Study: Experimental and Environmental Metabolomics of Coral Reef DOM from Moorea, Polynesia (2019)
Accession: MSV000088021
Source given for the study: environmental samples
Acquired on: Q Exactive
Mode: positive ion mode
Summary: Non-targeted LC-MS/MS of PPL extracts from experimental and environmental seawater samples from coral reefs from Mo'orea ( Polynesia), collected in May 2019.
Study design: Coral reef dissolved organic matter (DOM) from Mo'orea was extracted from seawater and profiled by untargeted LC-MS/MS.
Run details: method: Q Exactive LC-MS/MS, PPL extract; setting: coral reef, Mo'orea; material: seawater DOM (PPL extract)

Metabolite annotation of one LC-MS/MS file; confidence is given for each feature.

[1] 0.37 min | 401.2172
76.0598 (2) 83.0494 (10) [C5H7O+] 101.0600 (31) [C5H9O2+] 111.0442 (59) [C6H7O2+] 129.0547 (67) [C6H9O3+] 147.0653 (46) [C6H11O4+] 183.1020 (28) [C10H15O3+] 201.1123 (100) [C10H17O4+] 225.1622 (3) 255.1596 (7) [C14H23O4+] 285.9143 (2) 324.2173 (2) 329.1610 (4) 374.0254 (2) 401.2117 (3)
The ion is C20H33O8+.

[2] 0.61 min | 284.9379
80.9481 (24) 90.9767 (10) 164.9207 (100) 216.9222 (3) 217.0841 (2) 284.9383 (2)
No annotation.

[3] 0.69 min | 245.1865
83.0858 (3) [C6H11+] 100.0758 (3) 100.1122 (84) [C6H14N+] 101.0598 (2) 111.0441 (2) 114.0915 (13) [C6H12NO+] 117.1387 (6) [C6H17N2+] 132.1021 (4) [C6H14NO2+] 203.1028 (2) 209.1651 (20) [C12H21N2O+] 210.1491 (4) [C12H20NO2+] 227.1757 (12) [C12H23N2O2+] 228.1597 (13) [C12H22NO3+] 245.1864 (100) [C12H25N2O3+ precursor]
Ion C12H25N2O3+, likely [M+H]+ of C12H24N2O3; structure open.
Candidates for C12H24N2O3 [M+H]+, with the chance of each: 0.09 6-(6-aminohexylamino)-6-oxohexanoic acid, NCCCCCCNC(=O)CCCCC(=O)O (in silico); 0.04 N-(6-aminohexanoyl)-6-aminohexanoic acid, NCCCCCC(=O)NCCCCCC(=O)O; 0.87 not listed

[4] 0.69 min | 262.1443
113.0346 (1) 120.0808 (1) [C8H10N+] 146.0971 (1) [C10H12N+] 198.1283 (1) [C14H16N+] 200.1433 (1) [C14H18N+] 202.0866 (1) [C12H12NO2+] 202.1238 (1) [C13H16NO+] 204.1388 (1) [C13H18NO+] 212.0925 (1) 216.1023 (1) [C13H14NO2+] 216.1386 (1) [C14H18NO+] 218.1167 (1) 218.1526 (1) 226.1249 (1) 244.0962 (2) 244.1336 (4) [C15H18NO2+] 244.1708 (1) 262.1450 (100) [C15H20NO3+ precursor]
The ion is C15H20NO3+.

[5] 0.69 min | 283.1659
89.0598 (1) 147.0917 (2) [C9H11N2+] 165.0788 (1) 165.1017 (1) 180.0658 (1) 183.1129 (1) 194.1049 (1) 195.1277 (1) 209.1287 (15) [C11H17N2O2+] 223.1438 (2) [C12H19N2O2+] 224.1522 (25) [C12H20N2O2+•] 237.1243 (1) 247.1081 (1) 253.1187 (3) [C12H17N2O4+] 265.1194 (2) 265.1555 (2) [C14H21N2O3+] 268.1421 (3) [C13H20N2O4+•] 283.1660 (100) [C14H23N2O4+ precursor]
Tentative composition C14H23N2O4+.
